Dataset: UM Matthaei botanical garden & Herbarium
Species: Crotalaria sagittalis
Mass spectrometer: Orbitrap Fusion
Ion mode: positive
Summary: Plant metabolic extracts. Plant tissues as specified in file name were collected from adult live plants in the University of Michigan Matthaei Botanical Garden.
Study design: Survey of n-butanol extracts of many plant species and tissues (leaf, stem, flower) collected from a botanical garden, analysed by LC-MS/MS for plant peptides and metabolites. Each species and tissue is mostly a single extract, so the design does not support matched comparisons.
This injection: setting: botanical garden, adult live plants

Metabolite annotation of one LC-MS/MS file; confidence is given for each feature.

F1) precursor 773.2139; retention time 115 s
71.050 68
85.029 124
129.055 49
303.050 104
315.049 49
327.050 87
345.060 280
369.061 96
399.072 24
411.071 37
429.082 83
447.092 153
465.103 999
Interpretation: C33H41O21+; most likely C33H40O21 as [M+H]+. No structure assigned. Class: Flavonoids.
Assigned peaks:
- m/z 465.103 C21H21O12+
- m/z 447.092 C21H19O11+
- m/z 429.082 C21H17O10+
- m/z 369.061 C19H13O8+
- m/z 345.060 C17H13O8+
- m/z 327.050 C17H11O7+
- m/z 315.049 C16H11O7+
- m/z 303.050 C15H11O7+
- m/z 129.055 C6H9O3+
- m/z 85.029 C4H5O2+
- m/z 71.050 C4H7O+

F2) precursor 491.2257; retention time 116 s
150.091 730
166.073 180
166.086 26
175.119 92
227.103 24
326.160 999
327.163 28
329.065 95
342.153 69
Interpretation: Unknown.

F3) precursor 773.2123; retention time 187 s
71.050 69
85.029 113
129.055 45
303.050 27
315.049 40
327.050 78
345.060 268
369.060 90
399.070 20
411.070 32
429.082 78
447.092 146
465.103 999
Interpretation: C33H41O21+; most likely C33H40O21 as [M+H]+. No structure assigned. Class: Flavonoids.
Assigned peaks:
- m/z 465.103 C21H21O12+
- m/z 447.092 C21H19O11+
- m/z 429.082 C21H17O10+
- m/z 369.060 C19H13O8+
- m/z 345.060 C17H13O8+
- m/z 327.050 C17H11O7+
- m/z 315.049 C16H11O7+
- m/z 129.055 C6H9O3+
- m/z 85.029 C4H5O2+
- m/z 71.050 C4H7O+

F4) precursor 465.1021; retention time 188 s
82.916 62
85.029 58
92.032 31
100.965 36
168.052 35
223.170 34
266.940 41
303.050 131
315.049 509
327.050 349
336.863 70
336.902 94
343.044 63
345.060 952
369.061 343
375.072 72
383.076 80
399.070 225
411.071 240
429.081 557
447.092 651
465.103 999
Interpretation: The ion is C21H21O12+. Class: Flavonoids.
Assigned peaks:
- m/z 465.103 C21H21O12+ precursor
- m/z 447.092 C21H19O11+ (H2O lost)
- m/z 429.081 C21H17O10+ (2 H2O lost)
- m/z 411.071 C21H15O9+ (3 H2O lost)
- m/z 399.070 C20H15O9+ (CH6O3 lost)
- m/z 383.076 C20H15O8+ (CH6O4 lost)
- m/z 375.072 C18H15O9+ (C3H6O3 lost)
- m/z 369.061 C19H13O8+ (C2H8O4 lost)
- m/z 345.060 C17H13O8+
- m/z 343.044 C17H11O8+
- m/z 327.050 C17H11O7+
- m/z 315.049 C16H11O7+
- m/z 303.050 C15H11O7+
- m/z 85.029 C4H5O2+

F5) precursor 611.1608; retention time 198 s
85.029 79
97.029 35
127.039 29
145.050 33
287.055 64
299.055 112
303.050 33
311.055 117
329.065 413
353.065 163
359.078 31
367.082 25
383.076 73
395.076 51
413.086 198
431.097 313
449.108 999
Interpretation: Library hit: O=c1cc(-c2ccc(O)c(O)c2)oc2c(C3OC(CO)C(O)C(O)C3OC3OC(CO)C(O)C(O)C3O)c(O)cc(O)c12; C27H30O16; [M+H]+. Stereochemistry is not determined. Compound class: Phenylpropanoids and polyketides / Flavonoids.
Assigned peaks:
- m/z 449.108 C21H21O11+
- m/z 431.097 C21H19O10+
- m/z 413.086 C21H17O9+
- m/z 383.076 C20H15O8+
- m/z 367.082 C20H15O7+
- m/z 359.078 C18H15O8+
- m/z 353.065 C19H13O7+
- m/z 329.065 C17H13O7+
- m/z 311.055 C17H11O6+
- m/z 303.050 C15H11O7+
- m/z 299.055 C16H11O6+
- m/z 287.055 C15H11O6+
- m/z 145.050 C6H9O4+
- m/z 127.039 C6H7O3+
- m/z 97.029 C5H5O2+
- m/z 85.029 C4H5O2+

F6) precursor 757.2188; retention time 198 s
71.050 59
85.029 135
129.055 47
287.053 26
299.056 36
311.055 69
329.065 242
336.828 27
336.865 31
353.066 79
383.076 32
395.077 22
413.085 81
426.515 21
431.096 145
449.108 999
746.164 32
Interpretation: The ion is C33H41O20+. Class: Flavonoids.
Assigned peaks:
- m/z 449.108 C21H21O11+
- m/z 431.096 C21H19O10+
- m/z 413.085 C21H17O9+
- m/z 353.066 C19H13O7+
- m/z 329.065 C17H13O7+
- m/z 311.055 C17H11O6+
- m/z 129.055 C6H9O3+
- m/z 85.029 C4H5O2+
- m/z 71.050 C4H7O+

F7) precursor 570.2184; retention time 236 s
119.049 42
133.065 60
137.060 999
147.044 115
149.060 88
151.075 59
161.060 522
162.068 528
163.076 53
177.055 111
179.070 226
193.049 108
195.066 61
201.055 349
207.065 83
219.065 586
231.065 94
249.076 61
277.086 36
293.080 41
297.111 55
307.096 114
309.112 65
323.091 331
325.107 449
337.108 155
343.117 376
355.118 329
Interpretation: C26H36NO13+; most likely C26H32O13 as [M+NH4]+. No structure assigned.
Assigned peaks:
- m/z 343.117 C19H19O6+
- m/z 309.112 C19H17O4+
- m/z 307.096 C19H15O4+
- m/z 293.080 C18H13O4+
- m/z 249.076 C13H13O5+
- m/z 231.065 C13H11O4+
- m/z 219.065 C12H11O4+
- m/z 207.065 C11H11O4+
- m/z 201.055 C12H9O3+
- m/z 195.066 C10H11O4+
- m/z 193.049 C10H9O4+
- m/z 179.070 C10H11O3+
- m/z 177.055 C10H9O3+
- m/z 163.076 C10H11O2+
- m/z 162.068 C10H10O2+•
- m/z 161.060 C10H9O2+
- m/z 151.075 C9H11O2+
- m/z 149.060 C9H9O2+
- m/z 147.044 C9H7O2+
- m/z 137.060 C8H9O2+
- m/z 133.065 C9H9O+
- m/z 119.049 C8H7O+
Ranked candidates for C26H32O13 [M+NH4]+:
- COc1cc(C=CC(=O)O)ccc1OC(CO)C(O)c1ccc(OC2OC(CO)C(O)C(O)C2O)c(OC)c1: 8%
- COc1cc(C(OC2OC(CO)C(O)C(O)C2O)C(CO)Oc2ccc(C=CC(=O)O)cc2OC)ccc1O (in silico): 5%
- other: 87%

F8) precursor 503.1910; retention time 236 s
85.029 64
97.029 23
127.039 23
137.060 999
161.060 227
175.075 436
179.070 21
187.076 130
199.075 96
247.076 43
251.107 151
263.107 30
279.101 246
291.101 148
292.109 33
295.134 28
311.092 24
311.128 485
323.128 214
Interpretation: The ion is C26H31O10+.
Assigned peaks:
- m/z 323.128 C20H19O4+
- m/z 311.128 C19H19O4+
- m/z 291.101 C19H15O3+
- m/z 279.101 C18H15O3+
- m/z 251.107 C17H15O2+
- m/z 247.076 C17H11O2+
- m/z 199.075 C13H11O2+
- m/z 187.076 C12H11O2+
- m/z 175.075 C11H11O2+
- m/z 161.060 C10H9O2+
- m/z 137.060 C8H9O2+
- m/z 85.029 C4H5O2+

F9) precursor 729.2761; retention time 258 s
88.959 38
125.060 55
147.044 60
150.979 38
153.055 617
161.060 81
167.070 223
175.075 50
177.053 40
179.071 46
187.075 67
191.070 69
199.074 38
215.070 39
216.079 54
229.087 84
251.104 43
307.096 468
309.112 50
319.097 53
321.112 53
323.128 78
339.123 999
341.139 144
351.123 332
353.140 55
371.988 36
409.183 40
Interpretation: The ion is C37H45O15+.
Assigned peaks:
- m/z 353.140 C21H21O5+
- m/z 351.123 C21H19O5+
- m/z 341.139 C20H21O5+
- m/z 339.123 C20H19O5+
- m/z 323.128 C20H19O4+
- m/z 321.112 C20H17O4+
- m/z 319.097 C20H15O4+
- m/z 309.112 C19H17O4+
- m/z 307.096 C19H15O4+
- m/z 229.087 C14H13O3+
- m/z 191.070 C11H11O3+
- m/z 187.075 C12H11O2+
- m/z 179.071 C10H11O3+
- m/z 175.075 C11H11O2+
- m/z 167.070 C9H11O3+
- m/z 161.060 C10H9O2+
- m/z 153.055 C8H9O3+
- m/z 147.044 C9H7O2+
- m/z 125.060 C7H9O2+

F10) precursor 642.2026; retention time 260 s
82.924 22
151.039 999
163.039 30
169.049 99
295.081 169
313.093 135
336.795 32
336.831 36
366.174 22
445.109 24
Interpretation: C28H36NO16+; most likely C28H32O16 as [M+NH4]+. No structure assigned.
Assigned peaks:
- m/z 313.093 C14H17O8+
- m/z 295.081 C14H15O7+
- m/z 169.049 C8H9O4+
- m/z 151.039 C8H7O3+
Ranked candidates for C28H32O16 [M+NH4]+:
- COc1cc2ccc1OC1OC(COC(=O)c3ccc(c(OC)c3)OC3OC(COC2=O)C(O)C(O)C3O)C(O)C(O)C1O: 37%
- other: 63%

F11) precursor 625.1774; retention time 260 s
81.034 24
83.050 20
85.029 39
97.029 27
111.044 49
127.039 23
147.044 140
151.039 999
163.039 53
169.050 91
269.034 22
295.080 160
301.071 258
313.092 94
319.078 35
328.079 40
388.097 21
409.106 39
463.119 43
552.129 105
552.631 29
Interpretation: The ion is C28H33O16+.
Assigned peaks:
- m/z 552.129 C28H24O12+•
- m/z 313.092 C14H17O8+
- m/z 301.071 C16H13O6+
- m/z 295.080 C14H15O7+
- m/z 169.050 C8H9O4+
- m/z 163.039 C9H7O3+
- m/z 151.039 C8H7O3+
- m/z 147.044 C9H7O2+
- m/z 111.044 C6H7O2+
Ranked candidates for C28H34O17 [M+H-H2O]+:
- COc1cc(C(=O)OCC2OC(OC3OC(COC(=O)c4ccc(O)c(OC)c4)C(O)C(O)C3O)C(O)C(O)C2O)ccc1O (in silico): 10%
- Brartemicin, Cc1cc(O)cc(O)c1C(=O)OCC1OC(OC2OC(COC(=O)c3c(C)cc(O)cc3O)C(O)C(O)C2O)C(O)C(O)C1O: 8%
- other: 82%

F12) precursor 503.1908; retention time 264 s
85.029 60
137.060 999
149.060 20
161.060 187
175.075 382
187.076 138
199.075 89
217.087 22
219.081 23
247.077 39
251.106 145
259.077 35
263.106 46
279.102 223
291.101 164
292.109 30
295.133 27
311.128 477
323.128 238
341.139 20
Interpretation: The ion is C26H31O10+.
Assigned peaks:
- m/z 323.128 C20H19O4+
- m/z 311.128 C19H19O4+
- m/z 291.101 C19H15O3+
- m/z 279.102 C18H15O3+
- m/z 263.106 C18H15O2+
- m/z 251.106 C17H15O2+
- m/z 199.075 C13H11O2+
- m/z 187.076 C12H11O2+
- m/z 175.075 C11H11O2+
- m/z 161.060 C10H9O2+
- m/z 137.060 C8H9O2+
- m/z 85.029 C4H5O2+

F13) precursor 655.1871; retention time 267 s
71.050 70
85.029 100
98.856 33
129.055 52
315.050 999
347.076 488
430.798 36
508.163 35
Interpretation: The ion is C29H35O17+.
Assigned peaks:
- m/z 347.076 C17H15O8+
- m/z 315.050 C16H11O7+
- m/z 129.055 C6H9O3+
- m/z 85.029 C4H5O2+
- m/z 71.050 C4H7O+

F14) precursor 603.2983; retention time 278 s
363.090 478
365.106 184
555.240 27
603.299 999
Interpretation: The ion is C27H48NaO13+.
Assigned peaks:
- m/z 603.299 C27H48NaO13+ precursor
- m/z 363.090 C12H20NaO11+

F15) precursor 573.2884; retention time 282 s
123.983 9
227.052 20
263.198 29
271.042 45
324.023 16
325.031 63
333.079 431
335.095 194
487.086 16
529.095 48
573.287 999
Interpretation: C26H46NaO12+; most likely C26H46O12 as [M+Na]+. No structure assigned.
Assigned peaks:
- m/z 573.287 C26H46NaO12+ precursor
- m/z 335.095 C11H20NaO10+
- m/z 333.079 C11H18NaO10+
- m/z 271.042 C9H12NaO8+
- m/z 263.198 C15H28NaO2+
- m/z 227.052 C8H12NaO6+

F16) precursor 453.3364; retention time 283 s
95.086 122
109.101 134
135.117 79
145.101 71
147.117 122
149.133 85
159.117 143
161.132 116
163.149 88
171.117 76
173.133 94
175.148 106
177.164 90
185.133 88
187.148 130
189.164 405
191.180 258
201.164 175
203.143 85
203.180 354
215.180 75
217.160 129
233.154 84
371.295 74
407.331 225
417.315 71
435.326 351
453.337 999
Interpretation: The ion is C30H45O3+.
Assigned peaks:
- m/z 453.337 C30H45O3+ precursor
- m/z 435.326 C30H43O2+ (H2O lost)
- m/z 417.315 C30H41O+ (2 H2O lost)
- m/z 407.331 C29H43O+ (CH2O2 lost)
- m/z 371.295 C25H39O2+ (C5H6O lost)
- m/z 233.154 C15H21O2+
- m/z 217.160 C15H21O+
- m/z 215.180 C16H23+
- m/z 203.180 C15H23+
- m/z 203.143 C14H19O+
- m/z 201.164 C15H21+
- m/z 191.180 C14H23+
- m/z 189.164 C14H21+
- m/z 187.148 C14H19+
- m/z 185.133 C14H17+
- m/z 177.164 C13H21+
- m/z 175.148 C13H19+
- m/z 173.133 C13H17+
- m/z 171.117 C13H15+
- m/z 163.149 C12H19+
- m/z 161.132 C12H17+
- m/z 159.117 C12H15+
- m/z 147.117 C11H15+
- m/z 145.101 C11H13+
- m/z 135.117 C10H15+
- m/z 109.101 C8H13+
- m/z 95.086 C7H11+

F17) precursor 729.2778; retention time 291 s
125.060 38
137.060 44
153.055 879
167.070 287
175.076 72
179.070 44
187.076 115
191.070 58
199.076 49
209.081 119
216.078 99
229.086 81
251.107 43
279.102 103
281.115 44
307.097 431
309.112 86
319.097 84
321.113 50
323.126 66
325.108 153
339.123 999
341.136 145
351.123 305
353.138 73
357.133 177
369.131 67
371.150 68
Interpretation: The ion is C37H45O15+.
Assigned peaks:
- m/z 371.150 C21H23O6+
- m/z 357.133 C20H21O6+
- m/z 353.138 C21H21O5+
- m/z 351.123 C21H19O5+
- m/z 339.123 C20H19O5+
- m/z 325.108 C19H17O5+
- m/z 321.113 C20H17O4+
- m/z 319.097 C20H15O4+
- m/z 309.112 C19H17O4+
- m/z 307.097 C19H15O4+
- m/z 279.102 C18H15O3+
- m/z 251.107 C17H15O2+
- m/z 229.086 C14H13O3+
- m/z 209.081 C11H13O4+
- m/z 199.076 C13H11O2+
- m/z 191.070 C11H11O3+
- m/z 187.076 C12H11O2+
- m/z 179.070 C10H11O3+
- m/z 175.076 C11H11O2+
- m/z 167.070 C9H11O3+
- m/z 153.055 C8H9O3+
- m/z 137.060 C8H9O2+

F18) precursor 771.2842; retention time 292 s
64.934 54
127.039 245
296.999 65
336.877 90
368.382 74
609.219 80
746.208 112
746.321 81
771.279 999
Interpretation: No confident match or formula.

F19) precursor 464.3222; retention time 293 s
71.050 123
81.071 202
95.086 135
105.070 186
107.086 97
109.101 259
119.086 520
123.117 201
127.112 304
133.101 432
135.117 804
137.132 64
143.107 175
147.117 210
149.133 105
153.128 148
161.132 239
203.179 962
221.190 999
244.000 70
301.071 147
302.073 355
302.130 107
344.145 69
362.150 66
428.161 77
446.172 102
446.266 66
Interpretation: C23H46NO8+; most likely C23H42O8 as [M+NH4]+. No structure assigned.
Assigned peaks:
- m/z 221.190 C15H25O+
- m/z 203.179 C15H23+
- m/z 161.132 C12H17+
- m/z 153.128 C10H17O+
- m/z 147.117 C11H15+
- m/z 143.107 C8H15O2+
- m/z 137.132 C10H17+
- m/z 135.117 C10H15+
- m/z 133.101 C10H13+
- m/z 127.112 C8H15O+
- m/z 123.117 C9H15+
- m/z 119.086 C9H11+
- m/z 109.101 C8H13+
- m/z 107.086 C8H11+
- m/z 105.070 C8H9+
- m/z 95.086 C7H11+
- m/z 81.071 C6H9+
- m/z 71.050 C4H7O+

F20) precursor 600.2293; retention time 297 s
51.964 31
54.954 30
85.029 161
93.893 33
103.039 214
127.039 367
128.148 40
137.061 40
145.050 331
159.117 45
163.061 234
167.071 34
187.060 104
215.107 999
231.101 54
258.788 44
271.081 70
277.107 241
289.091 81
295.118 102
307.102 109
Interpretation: C27H38NO14+; most likely C27H34O14 as [M+NH4]+. No structure assigned.
Assigned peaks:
- m/z 307.102 C12H19O9+
- m/z 295.118 C15H19O6+
- m/z 289.091 C12H17O8+
- m/z 277.107 C15H17O5+
- m/z 271.081 C12H15O7+
- m/z 231.101 C14H15O3+
- m/z 215.107 C14H15O2+
- m/z 187.060 C8H11O5+
- m/z 163.061 C6H11O5+
- m/z 159.117 C12H15+
- m/z 145.050 C6H9O4+
- m/z 127.039 C6H7O3+
- m/z 103.039 C4H7O3+
- m/z 85.029 C4H5O2+

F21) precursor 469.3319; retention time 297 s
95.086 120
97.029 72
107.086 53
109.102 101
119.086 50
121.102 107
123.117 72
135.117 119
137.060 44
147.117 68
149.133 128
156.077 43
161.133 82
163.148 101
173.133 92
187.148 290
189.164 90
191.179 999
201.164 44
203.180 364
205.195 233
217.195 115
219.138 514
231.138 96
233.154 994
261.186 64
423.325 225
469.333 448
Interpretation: The ion is C30H45O4+. Class: Prenol lipids.
Assigned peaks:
- m/z 469.333 C30H45O4+ precursor
- m/z 423.325 C29H43O2+ (CH2O2 lost)
- m/z 261.186 C17H25O2+
- m/z 233.154 C15H21O2+
- m/z 231.138 C15H19O2+
- m/z 219.138 C14H19O2+
- m/z 217.195 C16H25+
- m/z 205.195 C15H25+
- m/z 203.180 C15H23+
- m/z 201.164 C15H21+
- m/z 191.179 C14H23+
- m/z 189.164 C14H21+
- m/z 187.148 C14H19+
- m/z 173.133 C13H17+
- m/z 163.148 C12H19+
- m/z 161.133 C12H17+
- m/z 147.117 C11H15+
- m/z 137.060 C8H9O2+
- m/z 135.117 C10H15+
- m/z 123.117 C9H15+
- m/z 121.102 C9H13+
- m/z 119.086 C9H11+
- m/z 109.102 C8H13+
- m/z 107.086 C8H11+
- m/z 97.029 C5H5O2+
- m/z 95.086 C7H11+

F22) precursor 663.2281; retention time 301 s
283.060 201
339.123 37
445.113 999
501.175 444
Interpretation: C32H39O15+; most likely C32H38O15 as [M+H]+. No structure assigned. Class: Isoflavonoids.
Assigned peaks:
- m/z 501.175 C26H29O10+
- m/z 445.113 C22H21O10+
- m/z 283.060 C16H11O5+
